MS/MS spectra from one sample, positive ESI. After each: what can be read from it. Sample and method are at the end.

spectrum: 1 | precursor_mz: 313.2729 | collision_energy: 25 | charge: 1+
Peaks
    81.070, 92 C6H9+
    83.086, 82 C6H11+
    85.101, 82 C6H13+
    90.977, 62
    95.086, 152 C7H11+
    97.101, 62 C7H13+
    109.101, 85 C8H13+
    248.899, 62
    271.225, 87
    313.273, 1000 precursor
END
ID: Ion formula C19H37O3+; adduct and structure open. May be an in-source fragment. Confidence 1.00. RT 158 s.

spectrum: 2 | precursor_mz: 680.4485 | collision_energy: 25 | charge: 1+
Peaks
    184.073, 1000 C5H15NO4P+
    680.448, 91 precursor
END
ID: Ion formula C34H67NO10P+; adduct and structure open. Likely class: Glycerophospholipids. Confidence 0.99. RT 160 s.

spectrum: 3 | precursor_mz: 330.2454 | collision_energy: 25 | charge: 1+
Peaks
    81.070, 72 C6H9+
    83.086, 51 C6H11+
    87.027, 50 C4H7S+
    95.086, 100 C7H11+
    109.101, 70 C8H13+
    226.252, 277 C15H32N+
    241.198, 62 C15H29S+ (loss of C3H7NO2)
    284.240, 181 C17H34NS+ (loss of CH2O2)
    313.219, 182 C18H33O2S+ (loss of NH3)
    330.245, 1000 precursor
END
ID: C18H36NO2S+; most likely C18H35NO2S as [M+H]+. No structure assigned. Likely class: Carboxylic acids and derivatives. Confidence 0.93. RT 161 s.
Ranked candidates for C18H35NO2S [M+H]+: 0.20 CCCCCCCCCCCCCCC1NC(C(=O)O)CS1 (in silico); 0.80 none of these

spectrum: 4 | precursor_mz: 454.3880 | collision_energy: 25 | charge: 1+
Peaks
    85.029, 439 C4H5O2+
    90.977, 37
    95.086, 14
    144.102, 20 C7H14NO2+
    282.905, 19
    293.283, 18
    395.316, 35 C24H43O4+ (loss of C3H9N)
    413.266, 14
    454.388, 1000 precursor
END
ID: CAR 20:1, C27H51NO4, [M+H]+; acylcarnitine by its class-specific fragments. RT 161 s.

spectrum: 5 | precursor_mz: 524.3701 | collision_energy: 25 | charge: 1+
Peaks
    86.097, 56 C5H12N+
    104.107, 767 C5H14NO+
    184.073, 1000 C5H15NO4P+
    506.360, 149 C26H53NO6P+ (loss of H2O)
    524.370, 467 precursor
END
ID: lysophosphatidylcholine; LPC 18:0; C26H54NO7P; [M+H]+. RT 162 s.

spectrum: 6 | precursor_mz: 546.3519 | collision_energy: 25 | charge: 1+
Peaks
    86.097, 93 C5H12N+
    104.107, 842 C5H14NO+
    146.981, 99 C2H5NaO4P+
    341.304, 55 C21H41O3+
    487.278, 1000 C23H45NaO7P+ (loss of C3H9N)
    546.351, 336 precursor
END
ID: Lipid LPC 18:0 (C26H54NO7P, [M+Na]+), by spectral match. Compound class: lysophosphatidylcholine. RT 163 s.

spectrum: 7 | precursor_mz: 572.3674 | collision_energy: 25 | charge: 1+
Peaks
    86.097, 105 C5H12N+
    90.977, 48
    104.107, 865 C5H14NO+
    133.101, 69 C10H13+
    146.981, 115 C2H5NaO4P+
    288.921, 115
    374.213, 52
    458.163, 73
    513.294, 1000 C25H47NaO7P+ (loss of C3H9N)
    572.367, 345 precursor
END
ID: C28H56NNaO7P+; most likely C28H56NO7P as [M+Na]+. No structure assigned. Likely class: Glycerophospholipids. Confidence 0.95. RT 163 s.

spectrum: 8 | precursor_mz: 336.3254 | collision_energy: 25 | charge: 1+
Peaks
    81.070, 222 C6H9+
    83.086, 179 C6H11+
    95.086, 299 C7H11+
    97.101, 195 C7H13+
    109.101, 229 C8H13+
    123.117, 156 C9H15+
    301.288, 449 C22H37+ (loss of H2O + NH3)
    313.224, 187
    319.299, 924 C22H39O+ (loss of NH3)
    336.326, 1000 precursor
END
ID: Ion formula C22H42NO+; adduct and structure open. Confidence 0.98. RT 166 s.

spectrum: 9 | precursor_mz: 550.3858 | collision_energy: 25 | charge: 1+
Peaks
    86.097, 50 C5H12N+
    104.107, 746 C5H14NO+
    184.073, 1000 C5H15NO4P+
    532.375, 145 C28H55NO6P+ (loss of H2O)
    550.386, 457 precursor
END
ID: Lipid: LPC 20:1 (C28H56NO7P, [M+H]+). RT 167 s.

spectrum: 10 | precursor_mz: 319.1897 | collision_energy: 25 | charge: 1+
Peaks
    81.070, 383 C6H9+
    85.065, 283 C5H9O+
    95.086, 285 C7H11+
    109.101, 459 C8H13+
    133.101, 1000 C10H13+
    147.080, 313 C10H11O+
    149.096, 289 C10H13O+
    155.106, 463 C9H15O2+
    278.245, 572
    319.189, 660 precursor
END
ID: Ion formula C19H27O4+; adduct and structure open. Confidence 0.96. RT 167 s.

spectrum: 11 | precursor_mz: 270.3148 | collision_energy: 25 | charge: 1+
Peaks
    81.070, 7
    85.102, 65 C6H13+
    95.086, 7
    99.117, 6 C7H15+
    109.101, 6
    216.182, 5
    217.194, 5
    235.204, 6
    252.203, 28
    270.315, 1000 precursor
END
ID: Ion formula C18H40N+; adduct and structure open. Likely class: Organonitrogen compounds. Confidence 1.00. RT 173 s.

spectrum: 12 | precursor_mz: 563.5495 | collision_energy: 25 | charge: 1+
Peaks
    83.086, 59 C6H11+
    95.086, 40 C7H11+
    97.101, 67 C7H13+
    109.101, 37
    111.117, 57 C8H15+
    135.117, 48 C10H15+
    149.132, 51 C11H17+
    247.242, 180 C18H31+
    265.252, 208 C18H33O+
    282.278, 1000 C18H36NO+
END
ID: Ion formula C36H71N2O2+; adduct and structure open. Likely class: Fatty Acyls. Confidence 1.00. RT 175 s.

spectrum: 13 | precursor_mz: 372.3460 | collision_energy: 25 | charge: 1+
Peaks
    88.076, 964 C4H10NO+
    90.977, 35
    106.086, 225 C4H12NO2+
    301.251, 78
    311.294, 503 C20H39O2+ (loss of C2H7NO)
    354.210, 44
    372.346, 1000 precursor
END
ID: C22H46NO3+; most likely C22H45NO3 as [M+H]+. No structure assigned. Likely class: Fatty Acyls. Confidence 0.99. RT 177 s.
Ranked candidates for C22H45NO3 [M+H]+: 0.28 N,N-bis(2-hydroxyethyl)octadecanamide, CCCCCCCCCCCCCCCCCC(=O)N(CCO)CCO; 0.24 2-(2-hydroxyethylamino)ethyl octadecanoate, CCCCCCCCCCCCCCCCCC(=O)OCCNCCO; 0.48 none of these

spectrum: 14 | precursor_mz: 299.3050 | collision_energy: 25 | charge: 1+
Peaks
    83.086, 118 C6H11+
    95.086, 150 C7H11+
    97.101, 146 C7H13+
    111.117, 115 C8H15+
    216.950, 164
    234.961, 157
    247.242, 255
    252.932, 100
    265.252, 279
    282.278, 1000 C18H36NO+ (loss of NH3)
END
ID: Ion formula C18H39N2O+; adduct and structure open. Confidence 0.97. RT 179 s.

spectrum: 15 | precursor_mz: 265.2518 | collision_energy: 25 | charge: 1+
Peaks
    81.070, 112 C6H9+
    83.086, 146 C6H11+
    95.086, 144 C7H11+
    97.101, 156 C7H13+
    109.101, 101 C8H13+
    111.117, 90 C8H15+
    135.117, 131 C10H15+
    149.132, 95 C11H17+
    247.242, 273 C18H31+ (loss of H2O)
    265.252, 1000 precursor
END
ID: Ion formula C18H33O+; adduct and structure open. Likely class: Fatty Acyls. Confidence 1.00. RT 179 s.

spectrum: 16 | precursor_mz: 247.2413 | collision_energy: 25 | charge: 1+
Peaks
    81.070, 66 C6H9+
    95.086, 83 C7H11+
    107.086, 58 C8H11+
    109.101, 58 C8H13+
    121.101, 164 C9H13+
    135.117, 220 C10H15+
    149.132, 152 C11H17+ (loss of C7H14)
    163.148, 86 C12H19+ (loss of C6H12)
    177.163, 55 C13H21+ (loss of C5H10)
    247.241, 1000 precursor
END
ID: Ion formula C18H31+; adduct and structure open. Confidence 1.00. Co-elutes with scan 14, which gives this ion as a fragment: possibly formed in the source. RT 180 s.

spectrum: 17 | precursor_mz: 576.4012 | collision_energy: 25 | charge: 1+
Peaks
    86.097, 51 C5H12N+
    90.977, 41
    104.107, 758 C5H14NO+
    184.073, 1000 C5H15NO4P+
    215.223, 34
    313.203, 92
    435.401, 36
    535.134, 118
    558.390, 105 C30H57NO6P+ (loss of H2O)
    576.394, 334
END
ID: Lipid: LPC 22:2 (C30H58NO7P, [M+H]+). Double-bond position and branching are not determined. RT 181 s.

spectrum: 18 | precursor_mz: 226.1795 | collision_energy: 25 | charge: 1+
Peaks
    81.070, 387 C6H9+
    90.977, 599
    95.086, 393 C7H11+
    107.086, 309 C8H11+
    161.969, 210
    163.148, 326 C12H19+ (loss of CH5NO2)
    173.132, 799 C13H17+ (loss of 2 H2O + NH3)
    191.143, 256 C13H19O+ (loss of H2O + NH3)
    209.153, 291 C13H21O2+ (loss of NH3)
    226.179, 1000 precursor
END
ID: Ion formula C13H24NO2+; adduct and structure open. Confidence 1.00. RT 183 s.

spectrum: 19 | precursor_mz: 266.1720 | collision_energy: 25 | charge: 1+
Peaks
    83.086, 5 C6H11+
    97.101, 6 C7H13+
    220.167, 26 C12H23NNaO+ (loss of CH2O2)
    248.163, 6
    248.245, 15
    266.172, 1000 precursor
END
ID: Ion formula C13H25NNaO3+; adduct and structure open. Confidence 0.91. RT 184 s.

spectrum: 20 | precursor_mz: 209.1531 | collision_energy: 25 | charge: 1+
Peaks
    81.070, 426 C6H9+
    93.070, 153 C7H9+
    95.086, 456 C7H11+
    107.086, 214 C8H11+
    131.085, 146 C10H11+ (loss of C3H10O2)
    149.023, 164
    149.132, 189 C11H17+ (loss of C2H4O2)
    173.132, 457 C13H17+ (loss of 2 H2O)
    191.143, 258 C13H19O+ (loss of H2O)
    209.153, 1000 precursor
END
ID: Ion formula C13H21O2+; adduct and structure open. Confidence 0.99. May be an in-source fragment of scan 18. RT 185 s.

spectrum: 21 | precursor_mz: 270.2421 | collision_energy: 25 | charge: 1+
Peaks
    81.070, 260 C6H9+
    95.086, 484 C7H11+
    97.101, 271 C7H13+
    109.101, 415 C8H13+
    175.148, 1000 C13H19+ (loss of C3H13NO2)
    193.158, 736 C13H21O+ (loss of C3H11NO)
    211.169, 398 C13H23O2+ (loss of C3H9N)
    228.195, 992 C13H26NO2+ (loss of C3H6)
    252.203, 538
    270.243, 413 precursor
END
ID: Ion formula C16H32NO2+; adduct and structure open. Confidence 0.99. RT 185 s.

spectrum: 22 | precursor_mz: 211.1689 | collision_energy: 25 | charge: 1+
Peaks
    80.948, 278
    81.070, 377 C6H9+
    83.086, 308 C6H11+
    95.086, 701 C7H11+
    109.101, 497 C8H13+
    133.101, 340 C10H13+ (loss of C3H10O2)
    151.075, 303
    175.148, 1000 C13H19+ (loss of 2 H2O)
    193.158, 495 C13H21O+ (loss of H2O)
    211.169, 451 precursor
END
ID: Ion formula C13H23O2+; adduct and structure open. Confidence 1.00. Possibly an in-source product of scan 21. RT 187 s.

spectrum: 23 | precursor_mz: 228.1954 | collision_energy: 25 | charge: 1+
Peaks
    81.070, 197 C6H9+
    83.086, 295 C6H11+
    95.086, 585 C7H11+
    97.101, 274 C7H13+
    109.101, 492 C8H13+
    133.101, 196 C10H13+ (loss of C3H13NO2)
    175.148, 1000 C13H19+ (loss of 2 H2O + NH3)
    193.158, 544 C13H21O+ (loss of H2O + NH3)
    211.169, 194 C13H23O2+ (loss of NH3)
    228.195, 280 precursor
END
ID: Ion formula C13H26NO2+; adduct and structure open. Likely class: Fatty Acyls. Confidence 1.00. RT 188 s.

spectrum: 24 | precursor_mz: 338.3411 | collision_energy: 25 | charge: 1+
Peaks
    81.070, 24 C6H9+
    83.086, 32 C6H11+
    95.086, 27 C7H11+
    97.101, 41 C7H13+
    100.076, 32 C5H10NO+
    111.117, 23 C8H15+
    135.117, 20 C10H15+
    303.304, 46 C22H39+ (loss of H2O + NH3)
    321.315, 57 C22H41O+ (loss of NH3)
    338.341, 1000 precursor
END
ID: C22H44NO+; most likely C22H43NO as [M+H]+. No structure assigned. Likely class: Fatty Acyls. Confidence 0.96. RT 191 s.

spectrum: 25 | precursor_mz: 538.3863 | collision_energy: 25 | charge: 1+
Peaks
    90.977, 61
    104.107, 743 C5H14NO+
    184.073, 1000 C5H15NO4P+
    220.934, 54
    283.262, 195 C18H35O2+
    288.921, 61
    299.061, 66
    301.058, 72
    520.375, 154 C27H55NO6P+ (loss of H2O)
    538.386, 493 precursor
END
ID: Fragments are those of a lysophosphatidylcholine. Mass fits LPC 19:0, C27H56NO7P, as [M+H]+. RT 192 s.

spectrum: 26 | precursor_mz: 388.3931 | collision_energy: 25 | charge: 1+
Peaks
    89.060, 14
    90.977, 27
    91.055, 53 C7H7+
    133.086, 15
    148.964, 20
    149.023, 8
    177.111, 5
    214.968, 8
    296.331, 74 C20H42N+ (loss of C7H8)
    388.393, 1000 precursor
END
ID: N-Benzyldimethylstearyl ammonium, CCCCCCCCCCCCCCCCCC[N+](C)(C)Cc1ccccc1 or a close isomer (C27H50N, [M]+). Likely class: Benzene and substituted derivatives. Confidence 0.95. RT 193 s.
Ranked candidates for C27H50N [M]+: 0.95 N-Benzyldimethylstearyl ammonium, CCCCCCCCCCCCCCCCCC[N+](C)(C)Cc1ccccc1; 0.05 none of these

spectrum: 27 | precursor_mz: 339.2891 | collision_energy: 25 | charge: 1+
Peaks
    80.948, 89
    81.070, 141 C6H9+
    83.086, 139 C6H11+
    95.086, 169 C7H11+
    97.101, 147 C7H13+
    109.101, 120 C8H13+
    121.101, 123 C9H13+
    135.117, 96 C10H15+
    322.319, 96
    339.289, 1000 precursor
END
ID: Ion formula C21H39O3+; adduct and structure open. Likely class: Glycerolipids. Confidence 1.00. RT 197 s.

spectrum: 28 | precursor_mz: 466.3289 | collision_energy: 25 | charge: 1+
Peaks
    155.010, 36
    294.315, 1000 C20H40N+
    312.325, 513 C20H42NO+
    392.291, 96
    448.318, 375 C23H47NO5P+ (loss of H2O)
    466.329, 547 precursor
END
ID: C23H49NO6P+; most likely C23H48NO6P as [M+H]+. No structure assigned. Likely class: Glycerophospholipids. Confidence 0.98. RT 199 s.

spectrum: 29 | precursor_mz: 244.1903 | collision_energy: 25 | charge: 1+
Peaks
    81.070, 318 C6H9+
    83.086, 313 C6H11+
    95.086, 150 C7H11+
    97.101, 339 C7H13+
    107.086, 148 C8H11+
    121.101, 200 C9H13+
    163.148, 1000 C12H19+ (loss of CH7NO3)
    181.158, 985 C12H21O+ (loss of CH5NO2)
    226.179, 169 C13H24NO2+ (loss of H2O)
    244.191, 170 precursor
END
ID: Ion formula C13H26NO3+; adduct and structure open. Confidence 1.00. RT 207 s.

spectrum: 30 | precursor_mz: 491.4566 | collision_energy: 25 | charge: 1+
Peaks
    90.977, 100
    209.201, 31
    210.185, 1000 C13H24NO+
    220.934, 32
    227.211, 450 C13H27N2O+
    355.837, 39
    418.249, 38
    474.430, 97 C31H56NO2+ (loss of NH3)
    491.457, 88 precursor
END
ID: Ion formula C31H59N2O2+; adduct and structure open. Confidence 0.95. RT 214 s.

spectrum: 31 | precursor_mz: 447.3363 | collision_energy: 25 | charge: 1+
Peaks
    81.070, 46 C6H9+
    90.977, 37
    95.086, 52 C7H11+
    109.101, 42 C8H13+
    183.091, 115 C12H11N2+
    185.107, 1000 C12H13N2+
    281.164, 38
    295.181, 37
    309.195, 35
    447.336, 846 precursor
END
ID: C30H43N2O+; most likely C30H42N2O as [M+H]+. No structure assigned. Likely class: Benzene and substituted derivatives. Confidence 0.94. RT 215 s.

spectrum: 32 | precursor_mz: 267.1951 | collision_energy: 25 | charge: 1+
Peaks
    81.070, 232 C6H9+
    90.977, 229
    95.086, 234 C7H11+
    98.985, 286
    109.101, 150 C8H13+
    220.905, 264
    226.890, 359
    244.901, 448
    249.185, 503 C16H25O2+ (loss of H2O)
    267.196, 1000 precursor
END
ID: Ion formula C16H27O3+; adduct and structure open. Confidence 0.94. RT 225 s.

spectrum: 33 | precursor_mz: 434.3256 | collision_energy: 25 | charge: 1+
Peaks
    80.948, 260
    82.945, 73
    90.977, 629
    111.117, 266 C8H15+
    149.023, 870 C8H5O3+
    167.034, 242 C8H7O4+
    220.934, 520
    288.922, 156
    416.315, 957 C26H42NO3+ (loss of H2O)
    434.327, 1000 precursor
END
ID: Ion formula C26H44NO4+; adduct and structure open. Confidence 0.90. RT 234 s.

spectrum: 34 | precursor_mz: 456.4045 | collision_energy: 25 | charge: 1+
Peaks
    80.948, 38
    85.029, 519 C4H5O2+
    90.977, 115
    95.086, 21 C7H11+
    262.923, 46
    282.904, 25
    320.881, 56
    397.330, 106
    401.224, 125
    456.404, 1000 precursor
END
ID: Ion formula C27H54NO4+; adduct and structure open. Likely class: Fatty Acyls. Confidence 0.93. RT 234 s.

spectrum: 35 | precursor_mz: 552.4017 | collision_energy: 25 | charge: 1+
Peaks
    86.097, 56 C5H12N+
    104.107, 774 C5H14NO+
    184.073, 1000 C5H15NO4P+
    534.391, 152 C28H57NO6P+ (loss of H2O)
    552.402, 500 precursor
END
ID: [M+H]+ of LPC 20:0, C28H58NO7P (rule-based lipid annotation). RT 240 s.

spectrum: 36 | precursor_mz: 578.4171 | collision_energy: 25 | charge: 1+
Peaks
    86.097, 56 C5H12N+
    90.977, 32
    104.107, 741 C5H14NO+
    184.073, 1000 C5H15NO4P+
    560.406, 142 C30H59NO6P+ (loss of H2O)
    578.416, 483 precursor
END
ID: lysophosphatidylcholine; LPC 22:1; C30H60NO7P; [M+H]+. RT 244 s.

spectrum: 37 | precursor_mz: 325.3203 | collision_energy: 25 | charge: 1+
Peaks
    284.294, 1000 C18H38NO+ (loss of C2H3N)
END
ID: Ion formula C20H41N2O+; adduct and structure open. Confidence 0.96. RT 247 s.

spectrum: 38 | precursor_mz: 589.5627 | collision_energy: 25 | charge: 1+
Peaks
    80.948, 34
    90.977, 187
    140.143, 53 C9H18N+
    213.859, 67
    220.934, 39
    288.922, 87
    306.276, 1000 C18H37NNaO+
END
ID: Ion formula C36H74N2NaO2+; adduct and structure open. Another ion of the same compound would help confirm this. Confidence 0.96. RT 249 s.

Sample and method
Organism or sample type: Homo sapiens
MS platform: ABI Sciex 6600 TripleTOF
Strain: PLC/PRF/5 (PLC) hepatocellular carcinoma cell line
Material: Cultured cells
Genotype: wild type
Sample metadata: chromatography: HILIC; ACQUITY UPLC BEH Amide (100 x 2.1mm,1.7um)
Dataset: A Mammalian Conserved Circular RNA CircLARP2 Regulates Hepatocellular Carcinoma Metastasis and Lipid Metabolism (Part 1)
